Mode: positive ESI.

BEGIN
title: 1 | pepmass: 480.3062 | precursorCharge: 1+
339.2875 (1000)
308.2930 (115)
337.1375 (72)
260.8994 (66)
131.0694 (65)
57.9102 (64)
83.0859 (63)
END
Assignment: Lipid: LPE 18:1 (C23H46NO7P, [M+H]+). Retention time: 20.4 min.
Assigned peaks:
  m/z 339.2875 C21H39O3+
  m/z 308.2930 C20H38NO+
  m/z 131.0694 C6H11O3+
  m/z 83.0859 C6H11+

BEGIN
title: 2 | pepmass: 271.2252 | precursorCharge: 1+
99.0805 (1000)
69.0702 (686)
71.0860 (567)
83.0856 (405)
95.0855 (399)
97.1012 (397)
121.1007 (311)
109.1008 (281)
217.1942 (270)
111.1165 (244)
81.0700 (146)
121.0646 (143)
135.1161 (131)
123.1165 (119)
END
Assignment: The ion is C16H31O3+. (p = 0.99). Retention time: 20.4 min.
Assigned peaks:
  m/z 217.1942 C16H25+
  m/z 135.1161 C10H15+
  m/z 123.1165 C9H15+
  m/z 121.1007 C9H13+
  m/z 121.0646 C8H9O+
  m/z 111.1165 C8H15+
  m/z 109.1008 C8H13+
  m/z 99.0805 C6H11O+
  m/z 97.1012 C7H13+
  m/z 95.0855 C7H11+
  m/z 83.0856 C6H11+
  m/z 81.0700 C6H9+
  m/z 71.0860 C5H11+
  m/z 69.0702 C5H9+
Structure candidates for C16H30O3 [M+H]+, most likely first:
  9-Oxohexadecanoic acid, CCCCCCCC(=O)CCCCCCCC(=O)O 24%
  10-keto palmitic acid, CCCCCCC(=O)CCCCCCCCC(=O)O 5%
  not listed 71%

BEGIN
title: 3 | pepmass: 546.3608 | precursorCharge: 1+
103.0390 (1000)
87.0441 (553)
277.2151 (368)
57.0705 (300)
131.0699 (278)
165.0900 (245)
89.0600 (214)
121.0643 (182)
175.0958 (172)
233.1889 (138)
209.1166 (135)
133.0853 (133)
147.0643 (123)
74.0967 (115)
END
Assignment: Ion C28H52NO9+, likely [M+NH4]+ of C28H48O9; structure open. (p = 0.97). Retention time: 20.4 min.
Assigned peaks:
  m/z 277.2151 C18H29O2+
  m/z 233.1889 C16H25O+
  m/z 209.1166 C12H17O3+
  m/z 175.0958 C8H15O4+
  m/z 165.0900 C10H13O2+
  m/z 147.0643 C6H11O4+
  m/z 133.0853 C6H13O3+
  m/z 131.0699 C6H11O3+
  m/z 121.0643 C8H9O+
  m/z 103.0390 C4H7O3+
  m/z 89.0600 C4H9O2+
  m/z 87.0441 C4H7O2+
  m/z 57.0705 C4H9+
Structure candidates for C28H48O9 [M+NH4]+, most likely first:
  CC(C)(C)CC(C)(C)c1ccc(OCCOCCOCCOCCOCCOCCOCC(=O)O)cc1 (in silico) 22%
  CCCCCCCCc1ccc(OCCOCCOCCOCCOCCOCCOCC(=O)O)cc1 6%
  not listed 72%

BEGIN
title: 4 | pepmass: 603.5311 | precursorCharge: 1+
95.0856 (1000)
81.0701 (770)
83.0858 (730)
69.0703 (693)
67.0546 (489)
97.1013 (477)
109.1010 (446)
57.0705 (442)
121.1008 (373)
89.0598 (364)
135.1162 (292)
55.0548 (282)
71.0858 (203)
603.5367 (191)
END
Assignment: The ion is C39H71O4+. (p = 1.00). Retention time: 20.4 min.
Assigned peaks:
  m/z 603.5367 precursor
  m/z 135.1162 C10H15+
  m/z 121.1008 C9H13+
  m/z 109.1010 C8H13+
  m/z 97.1013 C7H13+
  m/z 95.0856 C7H11+
  m/z 83.0858 C6H11+
  m/z 81.0701 C6H9+
  m/z 71.0858 C5H11+
  m/z 69.0703 C5H9+
  m/z 67.0546 C5H7+
  m/z 57.0705 C4H9+
  m/z 55.0548 C4H7+

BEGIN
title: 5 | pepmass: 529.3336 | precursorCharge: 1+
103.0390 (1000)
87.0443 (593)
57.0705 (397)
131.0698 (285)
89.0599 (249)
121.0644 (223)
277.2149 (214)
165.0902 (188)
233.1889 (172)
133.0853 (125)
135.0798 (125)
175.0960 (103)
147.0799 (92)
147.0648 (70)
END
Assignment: The ion is C28H49O9+. (p = 0.99). Retention time: 20.4 min.
Assigned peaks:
  m/z 277.2149 C18H29O2+
  m/z 233.1889 C16H25O+
  m/z 175.0960 C8H15O4+
  m/z 165.0902 C10H13O2+
  m/z 147.0799 C10H11O+
  m/z 147.0648 C6H11O4+
  m/z 135.0798 C9H11O+
  m/z 133.0853 C6H13O3+
  m/z 131.0698 C6H11O3+
  m/z 121.0644 C8H9O+
  m/z 103.0390 C4H7O3+
  m/z 89.0599 C4H9O2+
  m/z 87.0443 C4H7O2+
  m/z 57.0705 C4H9+

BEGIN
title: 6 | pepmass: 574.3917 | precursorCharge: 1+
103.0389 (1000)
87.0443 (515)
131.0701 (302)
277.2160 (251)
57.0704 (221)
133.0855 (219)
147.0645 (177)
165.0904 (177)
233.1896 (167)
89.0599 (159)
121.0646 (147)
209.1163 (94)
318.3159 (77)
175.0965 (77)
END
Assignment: Ion C30H56NO9+, likely [M+NH4]+ of C30H52O9; structure open. (p = 0.93). Retention time: 20.4 min.
Assigned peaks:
  m/z 318.3159 C22H40N+
  m/z 277.2160 C18H29O2+
  m/z 233.1896 C16H25O+
  m/z 209.1163 C12H17O3+
  m/z 175.0965 C8H15O4+
  m/z 165.0904 C10H13O2+
  m/z 147.0645 C6H11O4+
  m/z 133.0855 C6H13O3+
  m/z 131.0701 C6H11O3+
  m/z 121.0646 C8H9O+
  m/z 103.0389 C4H7O3+
  m/z 89.0599 C4H9O2+
  m/z 87.0443 C4H7O2+
  m/z 57.0704 C4H9+

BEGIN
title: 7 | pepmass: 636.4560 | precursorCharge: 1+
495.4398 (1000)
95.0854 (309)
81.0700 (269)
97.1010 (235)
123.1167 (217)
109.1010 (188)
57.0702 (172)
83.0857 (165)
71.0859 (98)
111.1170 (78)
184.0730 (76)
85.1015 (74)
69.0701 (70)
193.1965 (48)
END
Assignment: The ion is C33H67NO8P+. (p = 1.00). Retention time: 20.4 min.
Assigned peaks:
  m/z 495.4398 C31H59O4+
  m/z 184.0730 C5H15NO4P+
  m/z 123.1167 C9H15+
  m/z 111.1170 C8H15+
  m/z 109.1010 C8H13+
  m/z 97.1010 C7H13+
  m/z 95.0854 C7H11+
  m/z 85.1015 C6H13+
  m/z 83.0857 C6H11+
  m/z 81.0700 C6H9+
  m/z 71.0859 C5H11+
  m/z 69.0701 C5H9+
  m/z 57.0702 C4H9+

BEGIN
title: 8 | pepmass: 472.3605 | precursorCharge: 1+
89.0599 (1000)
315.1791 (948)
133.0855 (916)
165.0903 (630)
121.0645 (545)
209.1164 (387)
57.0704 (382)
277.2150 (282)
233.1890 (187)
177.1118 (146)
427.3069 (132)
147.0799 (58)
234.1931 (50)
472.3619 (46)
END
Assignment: Ion C26H50NO6+, likely [M+NH4]+ of C26H46O6; structure open. Likely class: Benzene and substituted derivatives. (p = 0.99). Retention time: 20.5 min.
Assigned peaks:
  m/z 472.3619 precursor
  m/z 315.1791 C16H27O6+
  m/z 233.1890 C16H25O+
  m/z 209.1164 C12H17O3+
  m/z 165.0903 C10H13O2+
  m/z 147.0799 C10H11O+
  m/z 121.0645 C8H9O+
  m/z 57.0704 C4H9+
Structure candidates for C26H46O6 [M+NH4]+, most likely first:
  CCOCCOCCOCCOCCOCCOc1ccc(C(C)(C)CC(C)(C)C)cc1 50%
  not listed 50%

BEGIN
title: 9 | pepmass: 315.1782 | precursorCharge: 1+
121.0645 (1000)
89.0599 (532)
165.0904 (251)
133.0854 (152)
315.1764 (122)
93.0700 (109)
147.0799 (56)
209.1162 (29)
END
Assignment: The ion is C16H27O6+. Possibly formed in the source. (p = 1.00). Retention time: 20.5 min.
Assigned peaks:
  m/z 315.1764 precursor
  m/z 165.0904 C10H13O2+
  m/z 147.0799 C10H11O+
  m/z 133.0854 C6H13O3+
  m/z 121.0645 C8H9O+
  m/z 93.0700 C7H9+
  m/z 89.0599 C4H9O2+

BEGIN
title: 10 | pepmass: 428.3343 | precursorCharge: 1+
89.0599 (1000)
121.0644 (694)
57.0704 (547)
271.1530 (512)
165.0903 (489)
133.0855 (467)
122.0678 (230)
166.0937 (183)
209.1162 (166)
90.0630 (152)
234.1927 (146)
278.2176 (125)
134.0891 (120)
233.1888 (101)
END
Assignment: Ion C24H46NO5+, likely [M+NH4]+ of C24H42O5; structure open. (p = 0.99). Retention time: 20.5 min.
Assigned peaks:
  m/z 271.1530 C14H23O5+
  m/z 233.1888 C16H25O+
  m/z 209.1162 C12H17O3+
  m/z 165.0903 C10H13O2+
  m/z 121.0644 C8H9O+
  m/z 57.0704 C4H9+
Structure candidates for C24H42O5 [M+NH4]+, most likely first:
  CCOCCOCCOCCOCCOc1ccc(C(C)(C)CC(C)(C)C)cc1 16%
  not listed 84%

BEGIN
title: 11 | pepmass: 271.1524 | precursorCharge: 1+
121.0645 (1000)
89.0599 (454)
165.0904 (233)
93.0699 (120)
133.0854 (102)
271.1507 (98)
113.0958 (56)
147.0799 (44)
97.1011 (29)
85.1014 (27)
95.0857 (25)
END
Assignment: The ion is C14H23O5+. Possibly formed in the source. (p = 1.00). Retention time: 20.5 min.
Assigned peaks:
  m/z 271.1507 precursor
  m/z 165.0904 C10H13O2+
  m/z 147.0799 C10H11O+
  m/z 133.0854 C6H13O3+
  m/z 121.0645 C8H9O+
  m/z 113.0958 C7H13O+
  m/z 93.0699 C7H9+
  m/z 89.0599 C4H9O2+

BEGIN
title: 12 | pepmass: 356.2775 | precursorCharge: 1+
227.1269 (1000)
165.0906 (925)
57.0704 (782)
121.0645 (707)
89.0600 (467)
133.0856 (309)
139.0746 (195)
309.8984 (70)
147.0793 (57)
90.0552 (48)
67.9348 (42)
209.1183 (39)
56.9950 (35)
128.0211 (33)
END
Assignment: The ion is C20H38NO4+. Likely class: Benzene and substituted derivatives. (p = 1.00). Retention time: 20.6 min.
Assigned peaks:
  m/z 227.1269 C12H19O4+
  m/z 165.0906 C10H13O2+
  m/z 147.0793 C10H11O+
  m/z 139.0746 C8H11O2+
  m/z 121.0645 C8H9O+
  m/z 57.0704 C4H9+

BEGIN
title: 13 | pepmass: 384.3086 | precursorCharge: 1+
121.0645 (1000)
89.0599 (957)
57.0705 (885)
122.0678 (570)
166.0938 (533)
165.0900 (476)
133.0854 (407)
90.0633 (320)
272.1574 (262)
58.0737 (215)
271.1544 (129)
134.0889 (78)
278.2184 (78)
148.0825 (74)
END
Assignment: Ion C22H42NO4+, likely [M+NH4]+ of C22H38O4; structure open. (p = 0.91). Retention time: 20.6 min.
Assigned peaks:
  m/z 165.0900 C10H13O2+
  m/z 121.0645 C8H9O+
  m/z 57.0705 C4H9+

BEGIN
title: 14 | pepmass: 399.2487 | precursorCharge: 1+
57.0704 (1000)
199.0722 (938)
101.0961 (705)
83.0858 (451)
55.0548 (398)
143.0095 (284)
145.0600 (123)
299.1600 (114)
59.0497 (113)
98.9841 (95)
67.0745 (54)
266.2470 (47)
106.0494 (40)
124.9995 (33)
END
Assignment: C18H39O7P, seen as [M+H]+. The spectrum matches Tri(butoxyethyl)phosphate, CCCCOCCOP(=O)(OCCOCCCC)OCCOCCCC (MSI level 2). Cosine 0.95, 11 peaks. Retention time: 20.6 min.
Assigned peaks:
  m/z 199.0722 C6H16O5P+
  m/z 143.0095 C2H8O5P+
  m/z 124.9995 C2H6O4P+
  m/z 101.0961 C6H13O+
  m/z 98.9841 H4O4P+
  m/z 83.0858 C6H11+
  m/z 59.0497 C3H7O+
  m/z 57.0704 C4H9+
  m/z 55.0548 C4H7+

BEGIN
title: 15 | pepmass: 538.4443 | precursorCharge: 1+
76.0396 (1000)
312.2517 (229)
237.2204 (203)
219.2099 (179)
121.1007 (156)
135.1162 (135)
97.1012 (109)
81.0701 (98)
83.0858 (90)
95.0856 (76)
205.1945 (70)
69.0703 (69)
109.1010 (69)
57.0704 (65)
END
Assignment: The ion is C32H60NO5+. (p = 1.00). Retention time: 20.6 min.
Assigned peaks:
  m/z 312.2517 C18H34NO3+
  m/z 237.2204 C16H29O+
  m/z 219.2099 C16H27+
  m/z 205.1945 C15H25+
  m/z 135.1162 C10H15+
  m/z 121.1007 C9H13+
  m/z 109.1010 C8H13+
  m/z 97.1012 C7H13+
  m/z 95.0856 C7H11+
  m/z 83.0858 C6H11+
  m/z 81.0701 C6H9+
  m/z 76.0396 C2H6NO2+
  m/z 69.0703 C5H9+
  m/z 57.0704 C4H9+

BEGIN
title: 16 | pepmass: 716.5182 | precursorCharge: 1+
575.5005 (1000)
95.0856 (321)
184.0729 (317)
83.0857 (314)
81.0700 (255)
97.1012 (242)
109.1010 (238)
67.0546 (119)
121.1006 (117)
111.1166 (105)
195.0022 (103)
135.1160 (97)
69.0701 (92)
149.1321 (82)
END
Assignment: The ion is C39H75NO8P+. Likely class: Glycerophospholipids. (p = 1.00). Retention time: 20.6 min.
Assigned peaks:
  m/z 575.5005 C37H67O4+
  m/z 184.0729 C5H15NO4P+
  m/z 149.1321 C11H17+
  m/z 135.1160 C10H15+
  m/z 121.1006 C9H13+
  m/z 111.1166 C8H15+
  m/z 109.1010 C8H13+
  m/z 97.1012 C7H13+
  m/z 95.0856 C7H11+
  m/z 83.0857 C6H11+
  m/z 81.0700 C6H9+
  m/z 69.0701 C5H9+
  m/z 67.0546 C5H7+

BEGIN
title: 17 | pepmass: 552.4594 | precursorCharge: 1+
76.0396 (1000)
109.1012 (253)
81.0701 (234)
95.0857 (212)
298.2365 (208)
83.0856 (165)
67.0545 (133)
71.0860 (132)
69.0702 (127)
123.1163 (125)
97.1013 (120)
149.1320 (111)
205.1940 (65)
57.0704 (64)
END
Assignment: The ion is C33H62NO5+. (p = 1.00). Retention time: 20.6 min.
Assigned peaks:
  m/z 298.2365 C17H32NO3+
  m/z 205.1940 C15H25+
  m/z 149.1320 C11H17+
  m/z 123.1163 C9H15+
  m/z 109.1012 C8H13+
  m/z 97.1013 C7H13+
  m/z 95.0857 C7H11+
  m/z 83.0856 C6H11+
  m/z 81.0701 C6H9+
  m/z 76.0396 C2H6NO2+
  m/z 71.0860 C5H11+
  m/z 69.0702 C5H9+
  m/z 67.0545 C5H7+
  m/z 57.0704 C4H9+

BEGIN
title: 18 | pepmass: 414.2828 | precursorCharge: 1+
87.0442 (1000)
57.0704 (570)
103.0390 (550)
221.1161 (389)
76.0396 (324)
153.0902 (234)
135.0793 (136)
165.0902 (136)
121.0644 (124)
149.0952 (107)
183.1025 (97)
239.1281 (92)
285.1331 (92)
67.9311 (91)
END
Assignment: The ion is C22H40NO6+. (p = 0.99). Retention time: 20.6 min.
Assigned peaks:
  m/z 285.1331 C14H21O6+
  m/z 239.1281 C13H19O4+
  m/z 221.1161 C13H17O3+
  m/z 165.0902 C10H13O2+
  m/z 153.0902 C9H13O2+
  m/z 149.0952 C10H13O+
  m/z 135.0793 C9H11O+
  m/z 121.0644 C8H9O+
  m/z 103.0390 C4H7O3+
  m/z 87.0442 C4H7O2+
  m/z 57.0704 C4H9+

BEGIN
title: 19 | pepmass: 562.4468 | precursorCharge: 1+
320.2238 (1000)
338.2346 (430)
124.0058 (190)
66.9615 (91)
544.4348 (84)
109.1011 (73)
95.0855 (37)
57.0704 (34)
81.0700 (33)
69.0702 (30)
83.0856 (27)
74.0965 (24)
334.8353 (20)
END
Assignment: Ion C31H64NO5S+, likely [M+H]+ of C31H63NO5S; structure open. (p = 0.97). Retention time: 20.6 min.
Assigned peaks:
  m/z 338.2346 C16H36NO4S+
  m/z 320.2238 C16H34NO3S+
  m/z 124.0058 C2H6NO3S+
  m/z 109.1011 C8H13+
Structure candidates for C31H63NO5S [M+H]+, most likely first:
  3-hydroxy-2-(pentadecanoylamino)hexadecane-1-sulfonic acid, CCCCCCCCCCCCCCC(=O)NC(CS(=O)(=O)O)C(O)CCCCCCCCCCCCC 30%
  not listed 70%

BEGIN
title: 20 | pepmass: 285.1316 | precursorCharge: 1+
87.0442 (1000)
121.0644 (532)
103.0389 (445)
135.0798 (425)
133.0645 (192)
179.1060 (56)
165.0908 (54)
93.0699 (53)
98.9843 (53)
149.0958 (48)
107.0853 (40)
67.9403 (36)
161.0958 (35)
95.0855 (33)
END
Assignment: Ion C14H21O6+, likely [M+H]+ of C14H20O6; structure open. (p = 0.87). Retention time: 20.6 min.
Assigned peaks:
  m/z 179.1060 C11H15O2+
  m/z 165.0908 C10H13O2+
  m/z 149.0958 C10H13O+
  m/z 135.0798 C9H11O+
  m/z 133.0645 C9H9O+
  m/z 121.0644 C8H9O+
  m/z 103.0389 C4H7O3+
  m/z 93.0699 C7H9+
  m/z 87.0442 C4H7O2+

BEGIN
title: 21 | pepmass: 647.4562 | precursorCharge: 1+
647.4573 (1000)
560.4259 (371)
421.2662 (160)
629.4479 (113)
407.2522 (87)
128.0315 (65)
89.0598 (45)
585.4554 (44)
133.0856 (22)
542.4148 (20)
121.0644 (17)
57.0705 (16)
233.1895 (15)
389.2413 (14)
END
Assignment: Ion C35H64N2NaO7+, likely [M+Na]+ of C35H64N2O7; structure open. Likely class: Carboxylic acids and derivatives. (p = 0.97). Retention time: 20.6 min.
Assigned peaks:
  m/z 647.4573 precursor
  m/z 629.4479 C35H62N2NaO6+
  m/z 560.4259 C32H59NNaO5+
  m/z 421.2662 C21H38N2NaO5+
  m/z 233.1895 C16H25O+
  m/z 128.0315 C3H7NNaO3+
  m/z 121.0644 C8H9O+
  m/z 57.0705 C4H9+
Structure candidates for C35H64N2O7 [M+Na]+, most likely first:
  CCCCC=CCCCCCCCC(=O)OC(CCCCCCCC)CCCCCCC(=O)NCC(=O)NC(CO)C(=O)O 18%
  CC(C)CCCCCCCC=CCCC(=O)OC(CCCCCCCCCC(C)C)CC(=O)NCC(=O)NC(CO)C(=O)O (in silico) 9%
  CCCCCC=CCCCCCCCC(=O)OC(CCCCCCC)CCCCCCC(=O)NCC(=O)NC(CO)C(=O)O 5%
  not listed 68%

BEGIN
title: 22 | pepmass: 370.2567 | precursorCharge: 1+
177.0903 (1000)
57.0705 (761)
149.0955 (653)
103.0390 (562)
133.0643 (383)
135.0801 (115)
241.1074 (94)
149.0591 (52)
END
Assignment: Ion C20H36NO5+, likely [M+NH4]+ of C20H32O5; structure open. (p = 0.82). Retention time: 20.7 min.
Assigned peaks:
  m/z 241.1074 C12H17O5+
  m/z 177.0903 C11H13O2+
  m/z 149.0955 C10H13O+
  m/z 149.0591 C9H9O2+
  m/z 135.0801 C9H11O+
  m/z 133.0643 C9H9O+
  m/z 103.0390 C4H7O3+
  m/z 57.0705 C4H9+
Structure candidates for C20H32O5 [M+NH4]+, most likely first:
  CC(C)(C)CC(C)(C)c1ccc(OCCOCCOCC(=O)O)cc1 (in silico) 13%
  CCCCCC(C)(C)c1ccc(OCCOCCOCC(=O)O)cc1 10%
  2-[2-[2-(4-octylphenoxy)ethoxy]ethoxy]acetic acid, CCCCCCCCc1ccc(OCCOCCOCC(=O)O)cc1 3%
  not listed 74%

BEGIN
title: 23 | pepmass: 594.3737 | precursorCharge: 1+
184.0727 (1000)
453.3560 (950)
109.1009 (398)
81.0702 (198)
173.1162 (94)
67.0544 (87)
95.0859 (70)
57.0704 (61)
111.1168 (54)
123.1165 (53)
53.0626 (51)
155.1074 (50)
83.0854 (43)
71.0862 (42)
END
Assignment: The ion is C29H57NO9P+. Likely class: Glycerophospholipids. (p = 1.00). Retention time: 20.7 min.
Assigned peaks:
  m/z 453.3560 C27H49O5+
  m/z 184.0727 C5H15NO4P+
  m/z 173.1162 C9H17O3+
  m/z 155.1074 C9H15O2+
  m/z 123.1165 C9H15+
  m/z 111.1168 C8H15+
  m/z 109.1009 C8H13+
  m/z 95.0859 C7H11+
  m/z 83.0854 C6H11+
  m/z 81.0702 C6H9+
  m/z 71.0862 C5H11+
  m/z 67.0544 C5H7+
  m/z 57.0704 C4H9+

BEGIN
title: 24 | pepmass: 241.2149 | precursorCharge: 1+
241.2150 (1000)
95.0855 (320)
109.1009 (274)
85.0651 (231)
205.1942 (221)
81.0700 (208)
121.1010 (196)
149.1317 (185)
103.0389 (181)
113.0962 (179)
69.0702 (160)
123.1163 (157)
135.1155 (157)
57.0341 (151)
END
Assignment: The ion is C15H29O2+. (p = 0.99). Retention time: 20.7 min.
Assigned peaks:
  m/z 241.2150 precursor
  m/z 205.1942 C15H25+
  m/z 123.1163 C9H15+
  m/z 121.1010 C9H13+
  m/z 113.0962 C7H13O+
  m/z 109.1009 C8H13+
  m/z 95.0855 C7H11+
  m/z 85.0651 C5H9O+
  m/z 81.0700 C6H9+
  m/z 69.0702 C5H9+
  m/z 57.0341 C3H5O+

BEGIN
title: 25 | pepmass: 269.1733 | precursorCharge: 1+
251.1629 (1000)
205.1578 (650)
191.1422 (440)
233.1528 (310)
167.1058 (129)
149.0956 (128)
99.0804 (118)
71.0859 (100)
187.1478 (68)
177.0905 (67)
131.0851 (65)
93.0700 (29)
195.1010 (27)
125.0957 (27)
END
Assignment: Ion C15H25O4+, likely [M+H]+ of C15H24O4; structure open. (p = 0.80). Retention time: 20.7 min.
Assigned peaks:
  m/z 251.1629 C15H23O3+
  m/z 233.1528 C15H21O2+
  m/z 205.1578 C14H21O+
  m/z 191.1422 C13H19O+
  m/z 187.1478 C14H19+
  m/z 167.1058 C10H15O2+
  m/z 149.0956 C10H13O+
  m/z 131.0851 C10H11+
  m/z 99.0804 C6H11O+
  m/z 71.0859 C5H11+

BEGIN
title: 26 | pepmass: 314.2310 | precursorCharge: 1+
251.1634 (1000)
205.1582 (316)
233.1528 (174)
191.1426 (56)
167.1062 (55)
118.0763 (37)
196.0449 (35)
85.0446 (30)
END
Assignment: Ion C17H32NO4+, likely [M+NH4]+ of C17H28O4; structure open. (p = 0.98). Retention time: 20.7 min.
Assigned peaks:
  m/z 251.1634 C15H23O3+
  m/z 233.1528 C15H21O2+
  m/z 205.1582 C14H21O+
  m/z 167.1062 C10H15O2+
Structure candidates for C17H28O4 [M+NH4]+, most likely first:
  CCOC1OC2OC3(C)CCC4C(C)CCC(C1C)C24O3 5%
  ethyl 4-oxo-5-(3-oxo-2-pentylcyclopentyl)pentanoate, CCCCCC1C(=O)CCC1CC(=O)CCC(=O)OCC 4%
  CCOC(=O)C(CC1C(=O)C(C(C)C)CCC1C)C(C)=O 4%
  C=C(CCC1CC(=O)OC1CCCCCC)C(=O)OCC 3%
  not listed 84%

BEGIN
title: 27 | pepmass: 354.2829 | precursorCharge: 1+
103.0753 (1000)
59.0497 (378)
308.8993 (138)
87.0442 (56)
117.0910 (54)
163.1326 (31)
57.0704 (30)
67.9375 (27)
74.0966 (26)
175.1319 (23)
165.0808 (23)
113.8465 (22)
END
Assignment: Ion C17H40NO6+, likely [M+NH4]+ of C17H36O6; structure open. (p = 0.93). Retention time: 20.8 min.
Assigned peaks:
  m/z 117.0910 C6H13O2+
  m/z 103.0753 C5H11O2+
  m/z 87.0442 C4H7O2+
  m/z 59.0497 C3H7O+
Structure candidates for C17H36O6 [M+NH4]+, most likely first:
  CCCCOCCOCCOCOCCOCCOCCCC 33%
  not listed 67%

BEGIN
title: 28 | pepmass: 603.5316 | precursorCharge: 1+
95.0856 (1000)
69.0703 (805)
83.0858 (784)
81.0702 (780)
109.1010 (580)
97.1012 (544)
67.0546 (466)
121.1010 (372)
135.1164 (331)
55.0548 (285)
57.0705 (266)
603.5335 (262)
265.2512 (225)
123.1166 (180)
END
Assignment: Ion C39H71O4+, likely [M+H-H2O]+ of C39H72O5; structure open. (p = 0.95). Retention time: 20.8 min.
Assigned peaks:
  m/z 603.5335 precursor
  m/z 265.2512 C18H33O+
  m/z 135.1164 C10H15+
  m/z 123.1166 C9H15+
  m/z 121.1010 C9H13+
  m/z 109.1010 C8H13+
  m/z 97.1012 C7H13+
  m/z 95.0856 C7H11+
  m/z 83.0858 C6H11+
  m/z 81.0702 C6H9+
  m/z 69.0703 C5H9+
  m/z 67.0546 C5H7+
  m/z 57.0705 C4H9+
  m/z 55.0548 C4H7+

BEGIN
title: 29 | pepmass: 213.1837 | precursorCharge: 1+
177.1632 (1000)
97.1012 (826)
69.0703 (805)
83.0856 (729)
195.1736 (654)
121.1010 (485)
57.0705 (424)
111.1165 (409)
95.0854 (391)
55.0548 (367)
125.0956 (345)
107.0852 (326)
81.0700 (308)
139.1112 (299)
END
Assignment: The ion is C13H25O2+. (p = 1.00). Retention time: 20.8 min.
Assigned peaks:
  m/z 195.1736 C13H23O+
  m/z 177.1632 C13H21+
  m/z 139.1112 C9H15O+
  m/z 125.0956 C8H13O+
  m/z 111.1165 C8H15+
  m/z 107.0852 C8H11+
  m/z 97.1012 C7H13+
  m/z 95.0854 C7H11+
  m/z 83.0856 C6H11+
  m/z 81.0700 C6H9+
  m/z 69.0703 C5H9+
  m/z 57.0705 C4H9+
  m/z 55.0548 C4H7+
Structure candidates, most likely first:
  13-Hydroxytridecanoic acid, O=C(O)CCCCCCCCCCCCO as [M+H-H2O]+ 4%
  delta-Tridecalactone, CCCCCCCCC1CCCC(=O)O1 as [M+H]+ 4%
  8-hydroxytridecanoic acid, CCCCCC(O)CCCCCCC(=O)O as [M+H-H2O]+ 3%
  not listed 89%

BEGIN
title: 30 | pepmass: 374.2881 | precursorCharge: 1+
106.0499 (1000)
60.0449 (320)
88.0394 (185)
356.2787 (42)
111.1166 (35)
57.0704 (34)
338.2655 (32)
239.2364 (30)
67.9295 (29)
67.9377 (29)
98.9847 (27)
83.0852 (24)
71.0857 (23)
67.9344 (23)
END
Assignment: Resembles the [M+H]+ spectrum of 3-hydroxyhexadecanoyl serine (CCCCCCCCCCCCCC(O)CC(=O)NC(CO)C(=O)O, m/z 360.2744); the precursor differs by +CH2. Likely C20H39NO5, observed as [M+H]+. Likely change: one more CH2 (methylated form or homolog). The link is tentative. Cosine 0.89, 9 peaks. Retention time: 20.9 min.
Assigned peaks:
  m/z 356.2787 C20H38NO4+
  m/z 111.1166 C8H15+
  m/z 106.0499 C3H8NO3+
  m/z 88.0394 C3H6NO2+
  m/z 83.0852 C6H11+
  m/z 71.0857 C5H11+
  m/z 60.0449 C2H6NO+
  m/z 57.0704 C4H9+

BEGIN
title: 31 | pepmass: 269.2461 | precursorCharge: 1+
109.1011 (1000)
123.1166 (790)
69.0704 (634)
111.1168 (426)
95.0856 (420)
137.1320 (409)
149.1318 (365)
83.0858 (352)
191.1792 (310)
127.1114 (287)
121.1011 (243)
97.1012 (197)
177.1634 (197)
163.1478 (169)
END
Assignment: Ion C17H33O2+, likely [M+H]+ of C17H32O2; structure open. (p = 0.86). Retention time: 21.0 min.
Assigned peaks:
  m/z 191.1792 C14H23+
  m/z 137.1320 C10H17+
  m/z 127.1114 C8H15O+
  m/z 123.1166 C9H15+
  m/z 121.1011 C9H13+
  m/z 111.1168 C8H15+
  m/z 109.1011 C8H13+
  m/z 97.1012 C7H13+
  m/z 95.0856 C7H11+
  m/z 83.0858 C6H11+
  m/z 69.0704 C5H9+
Structure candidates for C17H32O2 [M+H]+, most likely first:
  CC(O)CC1C(C)(O)CCC2C(C)(C)CCCC21C 16%
  not listed 84%

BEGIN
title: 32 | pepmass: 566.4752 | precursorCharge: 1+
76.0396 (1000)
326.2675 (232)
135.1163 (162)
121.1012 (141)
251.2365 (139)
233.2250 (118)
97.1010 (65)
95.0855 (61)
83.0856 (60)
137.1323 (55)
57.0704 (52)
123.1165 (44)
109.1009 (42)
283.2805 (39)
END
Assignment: The ion is C34H64NO5+. Likely class: Carboxylic acids and derivatives. (p = 1.00). Retention time: 21.0 min.
Assigned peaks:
  m/z 326.2675 C19H36NO3+
  m/z 251.2365 C17H31O+
  m/z 233.2250 C17H29+
  m/z 137.1323 C10H17+
  m/z 135.1163 C10H15+
  m/z 123.1165 C9H15+
  m/z 121.1012 C9H13+
  m/z 109.1009 C8H13+
  m/z 97.1010 C7H13+
  m/z 95.0855 C7H11+
  m/z 83.0856 C6H11+
  m/z 76.0396 C2H6NO2+
  m/z 57.0704 C4H9+

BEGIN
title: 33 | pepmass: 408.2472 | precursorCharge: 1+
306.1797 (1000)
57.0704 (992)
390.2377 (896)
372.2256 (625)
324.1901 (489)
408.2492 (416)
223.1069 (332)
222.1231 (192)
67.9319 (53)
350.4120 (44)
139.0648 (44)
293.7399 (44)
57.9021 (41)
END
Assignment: Best ion formula, uncertain: C21H34N3O5+. (p = 0.83). Retention time: 21.1 min.
Assigned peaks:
  m/z 408.2492 precursor
  m/z 390.2377 C21H32N3O4+
  m/z 324.1901 C16H26N3O4+
  m/z 306.1797 C16H24N3O3+
  m/z 223.1069 C11H15N2O3+
  m/z 222.1231 C11H16N3O2+
  m/z 57.0704 C4H9+

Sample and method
Source: Lentibacter algarum
Instrument: Q Exactive Plus
Preparation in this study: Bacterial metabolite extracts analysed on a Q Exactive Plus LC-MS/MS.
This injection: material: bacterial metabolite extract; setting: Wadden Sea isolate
Title: microbeMASST submission MPI Bremen
